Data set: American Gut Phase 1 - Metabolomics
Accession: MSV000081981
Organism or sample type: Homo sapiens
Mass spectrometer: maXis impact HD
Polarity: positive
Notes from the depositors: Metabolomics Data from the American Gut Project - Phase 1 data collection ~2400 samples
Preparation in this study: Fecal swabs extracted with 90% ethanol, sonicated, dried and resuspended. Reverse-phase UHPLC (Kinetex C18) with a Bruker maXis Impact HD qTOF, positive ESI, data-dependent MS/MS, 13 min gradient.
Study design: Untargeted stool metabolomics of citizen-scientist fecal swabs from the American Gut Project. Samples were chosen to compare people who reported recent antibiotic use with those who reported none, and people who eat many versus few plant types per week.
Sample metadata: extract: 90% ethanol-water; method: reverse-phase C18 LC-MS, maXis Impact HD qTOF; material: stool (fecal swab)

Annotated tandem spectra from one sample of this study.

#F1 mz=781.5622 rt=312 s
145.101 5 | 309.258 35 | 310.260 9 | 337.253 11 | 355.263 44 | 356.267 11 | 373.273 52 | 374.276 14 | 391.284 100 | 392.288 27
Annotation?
Ion formula C48H77O8+; adduct and structure open. Class: Steroids and steroid derivatives.
Peaks:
  145.101 C11H13+
  309.258 C23H33+
  337.253 C24H33O+
  355.263 C24H35O2+
  373.273 C24H37O3+
  391.284 C24H39O4+

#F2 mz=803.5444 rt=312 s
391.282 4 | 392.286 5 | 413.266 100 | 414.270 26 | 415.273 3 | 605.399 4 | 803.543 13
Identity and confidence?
Ion formula C48H76NaO8+; adduct and structure open. Class: Steroids and steroid derivatives.

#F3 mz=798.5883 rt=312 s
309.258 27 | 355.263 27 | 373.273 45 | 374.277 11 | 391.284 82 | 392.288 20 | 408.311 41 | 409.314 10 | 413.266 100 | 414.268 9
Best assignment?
Ion formula C48H80NO8+; adduct and structure open. Another ion of the same compound would help confirm this.
Peaks:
  309.258 C23H33+
  355.263 C24H35O2+
  373.273 C24H37O3+
  391.284 C24H39O4+
  408.311 C24H42NO4+
  413.266 C26H37O4+

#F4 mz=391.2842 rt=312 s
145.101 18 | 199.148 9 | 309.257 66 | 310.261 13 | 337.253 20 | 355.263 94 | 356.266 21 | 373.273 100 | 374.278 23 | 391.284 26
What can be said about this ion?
Putatively 12-Ketolithocholic acid (C24H38O4, [M+H]+): CC12C(=O)CC3C(CCC4CC(O)CCC43C)C1CCC2C(C)CCC(=O)O Isomers are not excluded. Belongs to Steroids and steroid derivatives. Co-elutes with F3, which gives this ion as a fragment: possibly formed in the source.
Peaks:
  145.101 C11H13+
  199.148 C15H19+
  309.257 C23H33+ loss of CH6O4
  337.253 C24H33O+ loss of 3 H2O
  355.263 C24H35O2+ loss of 2 H2O
  373.273 C24H37O3+ loss of H2O
  391.284 C24H39O4+ precursor

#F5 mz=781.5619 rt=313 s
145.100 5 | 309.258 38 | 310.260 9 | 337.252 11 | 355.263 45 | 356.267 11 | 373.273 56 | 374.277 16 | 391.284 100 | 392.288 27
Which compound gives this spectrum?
Ion formula C48H77O8+; adduct and structure open. Class: Steroids and steroid derivatives.
Peaks:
  145.100 C11H13+
  309.258 C23H33+
  337.252 C24H33O+
  355.263 C24H35O2+
  373.273 C24H37O3+
  391.284 C24H39O4+

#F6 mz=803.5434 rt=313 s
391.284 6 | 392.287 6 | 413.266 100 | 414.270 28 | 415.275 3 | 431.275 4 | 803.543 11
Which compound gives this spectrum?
Ion formula C48H76NaO8+; adduct and structure open. Class: Steroids and steroid derivatives.
Peaks:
  391.284 C24H39O4+
  803.543 C48H76NaO8+ precursor

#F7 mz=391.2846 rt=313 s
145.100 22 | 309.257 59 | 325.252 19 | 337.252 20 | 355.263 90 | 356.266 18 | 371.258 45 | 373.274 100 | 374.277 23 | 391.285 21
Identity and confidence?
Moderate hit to 12-Ketolithocholic acid, CC12C(=O)CC3C(CCC4CC(O)CCC43C)C1CCC2C(C)CCC(=O)O; C24H38O4 as [M+H]+. The formula is firmer than the structure. Belongs to Steroids and steroid derivatives. Co-elutes with F3, which gives this ion as a fragment: possibly formed in the source.
Peaks:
  145.100 C11H13+
  309.257 C23H33+ loss of CH6O4
  337.252 C24H33O+ loss of 3 H2O
  355.263 C24H35O2+ loss of 2 H2O
  373.274 C24H37O3+ loss of H2O
  391.285 C24H39O4+ precursor

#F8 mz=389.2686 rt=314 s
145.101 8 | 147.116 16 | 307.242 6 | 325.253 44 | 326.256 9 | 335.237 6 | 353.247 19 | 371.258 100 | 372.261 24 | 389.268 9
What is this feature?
Ion formula C24H37O4+; adduct and structure open. Class: Steroids and steroid derivatives.
Peaks:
  145.101 C11H13+
  147.116 C11H15+
  307.242 C23H31+ loss of CH6O4
  325.253 C23H33O+ loss of CH2O2 + H2O
  335.237 C24H31O+ loss of 3 H2O
  353.247 C24H33O2+ loss of 2 H2O
  371.258 C24H35O3+ loss of H2O
  389.268 C24H37O4+ precursor

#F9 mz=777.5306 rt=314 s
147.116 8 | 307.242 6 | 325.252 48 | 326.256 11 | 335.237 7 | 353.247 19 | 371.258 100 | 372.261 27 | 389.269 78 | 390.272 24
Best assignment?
Ion formula C48H73O8+; adduct and structure open. Class: Steroids and steroid derivatives.
Peaks:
  147.116 C11H15+
  307.242 C23H31+
  325.252 C23H33O+
  335.237 C24H31O+
  353.247 C24H33O2+
  371.258 C24H35O3+
  389.269 C24H37O4+

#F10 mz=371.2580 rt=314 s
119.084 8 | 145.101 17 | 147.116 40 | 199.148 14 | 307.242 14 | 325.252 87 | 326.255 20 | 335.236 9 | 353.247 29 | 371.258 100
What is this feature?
Ion formula C24H35O3+; adduct and structure open. Class: Steroids and steroid derivatives.
Peaks:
  145.101 C11H13+
  147.116 C11H15+
  199.148 C15H19+
  307.242 C23H31+ loss of CH2O2 + H2O
  325.252 C23H33O+ loss of CH2O2
  335.236 C24H31O+ loss of 2 H2O
  353.247 C24H33O2+ loss of H2O
  371.258 C24H35O3+ precursor

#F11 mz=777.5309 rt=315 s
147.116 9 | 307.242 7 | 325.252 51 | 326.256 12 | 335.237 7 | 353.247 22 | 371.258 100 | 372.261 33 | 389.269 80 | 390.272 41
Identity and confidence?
Ion formula C48H73O8+; adduct and structure open. Class: Steroids and steroid derivatives.
Peaks:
  147.116 C11H15+
  307.242 C23H31+
  325.252 C23H33O+
  335.237 C24H31O+
  353.247 C24H33O2+
  371.258 C24H35O3+
  389.269 C24H37O4+

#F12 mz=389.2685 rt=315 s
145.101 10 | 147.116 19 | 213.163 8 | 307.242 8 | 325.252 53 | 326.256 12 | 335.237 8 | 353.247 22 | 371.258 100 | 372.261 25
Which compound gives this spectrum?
Ion formula C24H37O4+; adduct and structure open. Class: Steroids and steroid derivatives.
Peaks:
  145.101 C11H13+
  147.116 C11H15+
  213.163 C16H21+
  307.242 C23H31+ loss of CH6O4
  325.252 C23H33O+ loss of CH2O2 + H2O
  335.237 C24H31O+ loss of 3 H2O
  353.247 C24H33O2+ loss of 2 H2O
  371.258 C24H35O3+ loss of H2O

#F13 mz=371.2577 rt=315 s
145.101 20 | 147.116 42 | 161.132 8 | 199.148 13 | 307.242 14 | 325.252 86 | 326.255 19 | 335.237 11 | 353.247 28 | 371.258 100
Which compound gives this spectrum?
Ion formula C24H35O3+; adduct and structure open. Class: Steroids and steroid derivatives.
Peaks:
  145.101 C11H13+
  147.116 C11H15+
  161.132 C12H17+
  199.148 C15H19+
  307.242 C23H31+ loss of CH2O2 + H2O
  325.252 C23H33O+ loss of CH2O2
  335.237 C24H31O+ loss of 2 H2O
  353.247 C24H33O2+ loss of H2O
  371.258 C24H35O3+ precursor

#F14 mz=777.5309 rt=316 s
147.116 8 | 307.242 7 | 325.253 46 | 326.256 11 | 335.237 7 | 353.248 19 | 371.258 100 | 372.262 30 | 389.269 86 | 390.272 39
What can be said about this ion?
Ion formula C48H73O8+; adduct and structure open. Class: Steroids and steroid derivatives.
Peaks:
  147.116 C11H15+
  307.242 C23H31+
  325.253 C23H33O+
  335.237 C24H31O+
  353.248 C24H33O2+
  371.258 C24H35O3+
  389.269 C24H37O4+

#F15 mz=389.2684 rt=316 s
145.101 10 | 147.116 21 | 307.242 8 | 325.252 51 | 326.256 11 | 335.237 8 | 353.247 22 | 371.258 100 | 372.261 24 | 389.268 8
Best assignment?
Ion formula C24H37O4+; adduct and structure open. Class: Steroids and steroid derivatives.
Peaks:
  145.101 C11H13+
  147.116 C11H15+
  307.242 C23H31+ loss of CH6O4
  325.252 C23H33O+ loss of CH2O2 + H2O
  335.237 C24H31O+ loss of 3 H2O
  353.247 C24H33O2+ loss of 2 H2O
  371.258 C24H35O3+ loss of H2O
  389.268 C24H37O4+ precursor

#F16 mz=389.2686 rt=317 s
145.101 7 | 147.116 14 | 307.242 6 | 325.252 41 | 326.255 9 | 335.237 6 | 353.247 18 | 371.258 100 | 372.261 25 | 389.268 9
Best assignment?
Ion formula C24H37O4+; adduct and structure open. Class: Steroids and steroid derivatives.
Peaks:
  145.101 C11H13+
  147.116 C11H15+
  307.242 C23H31+ loss of CH6O4
  325.252 C23H33O+ loss of CH2O2 + H2O
  335.237 C24H31O+ loss of 3 H2O
  353.247 C24H33O2+ loss of 2 H2O
  371.258 C24H35O3+ loss of H2O
  389.268 C24H37O4+ precursor

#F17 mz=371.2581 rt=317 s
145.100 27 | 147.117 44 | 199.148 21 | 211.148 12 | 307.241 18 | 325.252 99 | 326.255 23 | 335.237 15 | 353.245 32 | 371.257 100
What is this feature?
Ion formula C24H35O3+; adduct and structure open. Class: Steroids and steroid derivatives.
Peaks:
  145.100 C11H13+
  147.117 C11H15+
  199.148 C15H19+
  211.148 C16H19+
  307.241 C23H31+ loss of CH2O2 + H2O
  325.252 C23H33O+ loss of CH2O2
  335.237 C24H31O+ loss of 2 H2O
  353.245 C24H33O2+ loss of H2O
  371.257 C24H35O3+ precursor

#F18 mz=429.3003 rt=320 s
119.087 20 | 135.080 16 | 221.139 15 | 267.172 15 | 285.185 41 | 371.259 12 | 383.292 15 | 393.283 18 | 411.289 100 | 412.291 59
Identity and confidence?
Ion formula C27H41O4+; adduct and structure open.
Peaks:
  135.080 C9H11O+
  285.185 C19H25O2+
  371.259 C24H35O3+ loss of C3H6O
  383.292 C26H39O2+ loss of CH2O2
  411.289 C27H39O3+ loss of H2O

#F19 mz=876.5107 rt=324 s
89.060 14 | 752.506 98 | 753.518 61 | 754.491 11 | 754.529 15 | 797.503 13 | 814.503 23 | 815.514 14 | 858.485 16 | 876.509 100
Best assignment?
Not annotated.

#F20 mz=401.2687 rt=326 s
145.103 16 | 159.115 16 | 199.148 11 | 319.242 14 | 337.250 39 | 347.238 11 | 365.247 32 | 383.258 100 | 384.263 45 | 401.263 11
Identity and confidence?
Ion formula C25H37O4+; adduct and structure open.
Peaks:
  199.148 C15H19+
  319.242 C24H31+ loss of CH6O4
  337.250 C24H33O+ loss of CH2O2 + H2O
  365.247 C25H33O2+ loss of 2 H2O
  383.258 C25H35O3+ loss of H2O
  401.263 C25H37O4+ precursor

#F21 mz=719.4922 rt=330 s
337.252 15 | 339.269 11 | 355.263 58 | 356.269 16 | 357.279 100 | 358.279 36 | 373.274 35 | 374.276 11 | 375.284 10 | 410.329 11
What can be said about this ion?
No confident match or formula.

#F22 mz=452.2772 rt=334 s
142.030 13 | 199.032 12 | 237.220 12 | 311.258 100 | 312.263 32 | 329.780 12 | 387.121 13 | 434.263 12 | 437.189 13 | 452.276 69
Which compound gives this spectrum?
Lipid: LPE 16:1 (C21H42NO7P, [M+H]+).
Peaks:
  237.220 C16H29O+
  311.258 C19H35O3+
  434.263 C21H41NO6P+ loss of H2O
  452.276 C21H43NO7P+ precursor

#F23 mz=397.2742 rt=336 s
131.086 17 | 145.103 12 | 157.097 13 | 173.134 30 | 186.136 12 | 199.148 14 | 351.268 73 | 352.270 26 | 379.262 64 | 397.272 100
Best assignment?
Ion formula C26H37O3+; adduct and structure open.
Peaks:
  131.086 C10H11+
  199.148 C15H19+
  351.268 C25H35O+ loss of CH2O2
  379.262 C26H35O2+ loss of H2O
  397.272 C26H37O3+ precursor

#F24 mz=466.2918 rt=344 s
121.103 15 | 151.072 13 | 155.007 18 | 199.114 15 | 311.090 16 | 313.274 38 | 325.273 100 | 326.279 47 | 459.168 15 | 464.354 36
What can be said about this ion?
Lipid: LPE 17:1 (C22H44NO7P, [M+H]+).
Peaks:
  313.274 C19H37O3+
  325.273 C20H37O3+

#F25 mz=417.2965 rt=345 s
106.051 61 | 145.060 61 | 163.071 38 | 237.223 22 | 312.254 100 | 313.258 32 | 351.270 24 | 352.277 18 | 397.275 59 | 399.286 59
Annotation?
Likely formula C21H40N2O6 ([M+H]+, ion C21H41N2O6+). Class: Carboxylic acids and derivatives.
Peaks:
  145.060 C5H9N2O3+
  163.071 C5H11N2O4+
  312.254 C18H34NO3+
  399.286 C21H39N2O5+ loss of H2O
Possible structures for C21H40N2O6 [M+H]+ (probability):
  CCCCCCCCCCCCCC(O)CC(=O)NCC(=O)NC(CO)C(=O)O (in silico), p=20%
  CC(C)CCCCCCCCCCC(O)CC(=O)NCC(=O)NC(CO)C(=O)O (in silico), p=4%
  other, p=76%

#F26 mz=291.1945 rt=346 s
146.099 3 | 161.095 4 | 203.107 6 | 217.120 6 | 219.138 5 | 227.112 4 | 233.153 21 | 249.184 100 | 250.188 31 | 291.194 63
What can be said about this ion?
Ion formula C18H27O3+; adduct and structure open.
Peaks:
  161.095 C11H13O+
  203.107 C13H15O2+ loss of C5H12O
  217.120 C14H17O2+ loss of C4H10O
  219.138 C14H19O2+ loss of C4H8O
  233.153 C15H21O2+ loss of C3H6O
  249.184 C16H25O2+ loss of C2H2O
  291.194 C18H27O3+ precursor

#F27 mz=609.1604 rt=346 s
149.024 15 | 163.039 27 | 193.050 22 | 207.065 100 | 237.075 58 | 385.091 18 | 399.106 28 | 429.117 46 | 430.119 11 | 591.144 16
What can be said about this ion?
Likely formula C31H28O13 ([M+H]+, ion C31H29O13+).
Peaks:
  149.024 C8H5O3+
  163.039 C9H7O3+
  193.050 C10H9O4+
  207.065 C11H11O4+
  237.075 C12H13O5+
  385.091 C20H17O8+
  399.106 C21H19O8+
  429.117 C22H21O9+
  591.144 C31H27O12+ loss of H2O

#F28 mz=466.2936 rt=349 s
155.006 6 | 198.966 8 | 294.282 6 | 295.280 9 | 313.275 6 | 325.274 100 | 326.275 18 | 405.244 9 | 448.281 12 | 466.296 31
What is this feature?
Fragments are those of a lysophosphatidylethanolamine. Mass fits LPE 17:1, C22H44NO7P, as [M+H]+. The chain is known only by its carbons and double bonds.
Peaks:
  313.275 C19H37O3+
  325.274 C20H37O3+
  448.281 C22H43NO6P+ loss of H2O
  466.296 C22H45NO7P+ precursor

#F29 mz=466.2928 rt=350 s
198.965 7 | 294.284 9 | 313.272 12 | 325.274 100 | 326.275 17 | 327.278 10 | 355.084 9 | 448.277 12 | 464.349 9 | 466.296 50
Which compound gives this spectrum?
Lipid: LPE 17:1 (C22H44NO7P, [M+H]+).
Peaks:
  313.272 C19H37O3+
  325.274 C20H37O3+
  466.296 C22H45NO7P+ precursor

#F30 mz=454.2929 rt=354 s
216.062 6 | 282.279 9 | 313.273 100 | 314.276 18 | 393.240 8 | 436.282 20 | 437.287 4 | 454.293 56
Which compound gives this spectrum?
Lipid: LPE 16:0 (C21H44NO7P, [M+H]+). Branching and the place of the chain on the backbone are not determined.
Peaks:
  216.062 C5H15NO6P+
  282.279 C18H36NO+
  313.273 C19H37O3+
  393.240 C19H38O6P+ loss of C2H7NO
  436.282 C21H43NO6P+ loss of H2O
  454.293 C21H45NO7P+ precursor

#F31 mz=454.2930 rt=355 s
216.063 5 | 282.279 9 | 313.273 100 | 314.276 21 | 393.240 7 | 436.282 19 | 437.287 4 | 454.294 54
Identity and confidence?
Level 3: LPE 16:0 | C21H44NO7P | [M+H]+.
Peaks:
  216.063 C5H15NO6P+
  282.279 C18H36NO+
  313.273 C19H37O3+
  393.240 C19H38O6P+ loss of C2H7NO
  436.282 C21H43NO6P+ loss of H2O
  454.294 C21H45NO7P+ precursor

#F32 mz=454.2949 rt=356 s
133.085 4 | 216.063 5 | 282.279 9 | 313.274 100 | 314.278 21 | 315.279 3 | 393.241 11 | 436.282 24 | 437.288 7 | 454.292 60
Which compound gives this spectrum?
LPE 16:0, C21H44NO7P, [M+H]+; lysophosphatidylethanolamine by its class-specific fragments.
Peaks:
  216.063 C5H15NO6P+
  282.279 C18H36NO+
  313.274 C19H37O3+
  393.241 C19H38O6P+ loss of C2H7NO
  436.282 C21H43NO6P+ loss of H2O
  454.292 C21H45NO7P+ precursor

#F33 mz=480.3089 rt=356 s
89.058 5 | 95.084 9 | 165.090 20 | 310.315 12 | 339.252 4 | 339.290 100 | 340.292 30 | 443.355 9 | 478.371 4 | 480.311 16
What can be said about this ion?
lysophosphatidylethanolamine; LPE 18:1; C23H46NO7P; [M+H]+.
Peaks:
  95.084 C7H11+
  165.090 C10H13O2+
  339.252 C20H35O4+
  339.290 C21H39O3+
  480.311 C23H47NO7P+ precursor

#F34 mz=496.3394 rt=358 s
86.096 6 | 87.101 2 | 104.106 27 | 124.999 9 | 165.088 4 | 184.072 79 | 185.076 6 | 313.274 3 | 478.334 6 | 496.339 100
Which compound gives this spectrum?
Lipid: LPC 16:0 (C24H50NO7P, [M+H]+).
Peaks:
  86.096 C5H12N+
  104.106 C5H14NO+
  124.999 C2H6O4P+
  184.072 C5H15NO4P+
  496.339 C24H51NO7P+ precursor

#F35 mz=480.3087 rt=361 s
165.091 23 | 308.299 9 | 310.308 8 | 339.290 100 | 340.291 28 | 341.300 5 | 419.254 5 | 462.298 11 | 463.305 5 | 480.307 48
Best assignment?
Fragments are those of a lysophosphatidylethanolamine. Mass fits LPE 18:1, C23H46NO7P, as [M+H]+.
Peaks:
  165.091 C10H13O2+
  310.308 C20H40NO+
  339.290 C21H39O3+
  419.254 C21H40O6P+ loss of C2H7NO
  462.298 C23H45NO6P+ loss of H2O
  480.307 C23H47NO7P+ precursor

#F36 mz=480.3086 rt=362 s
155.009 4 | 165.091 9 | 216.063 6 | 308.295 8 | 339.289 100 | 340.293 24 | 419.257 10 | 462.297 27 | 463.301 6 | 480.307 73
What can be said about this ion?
LPE 18:1, C23H46NO7P, [M+H]+; lysophosphatidylethanolamine by its class-specific fragments.
Peaks:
  165.091 C10H13O2+
  216.063 C5H15NO6P+
  308.295 C20H38NO+
  339.289 C21H39O3+
  462.297 C23H45NO6P+ loss of H2O
  480.307 C23H47NO7P+ precursor

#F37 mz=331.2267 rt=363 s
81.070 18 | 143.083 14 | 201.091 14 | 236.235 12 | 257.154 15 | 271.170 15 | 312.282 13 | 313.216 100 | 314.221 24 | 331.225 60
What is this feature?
Ion formula C21H31O3+; adduct and structure open.
Peaks:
  81.070 C6H9+
  201.091 C13H13O2+
  257.154 C17H21O2+ loss of C4H10O
  271.170 C18H23O2+ loss of C3H8O
  313.216 C21H29O2+ loss of H2O
  331.225 C21H31O3+ precursor

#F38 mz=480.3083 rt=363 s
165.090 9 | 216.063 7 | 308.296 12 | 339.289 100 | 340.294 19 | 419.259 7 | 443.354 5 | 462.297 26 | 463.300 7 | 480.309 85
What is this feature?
[M+H]+ of LPE 18:1, C23H46NO7P (rule-based lipid annotation). Double-bond position and branching are not determined.
Peaks:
  165.090 C10H13O2+
  216.063 C5H15NO6P+
  339.289 C21H39O3+
  462.297 C23H45NO6P+ loss of H2O
  480.309 C23H47NO7P+ precursor
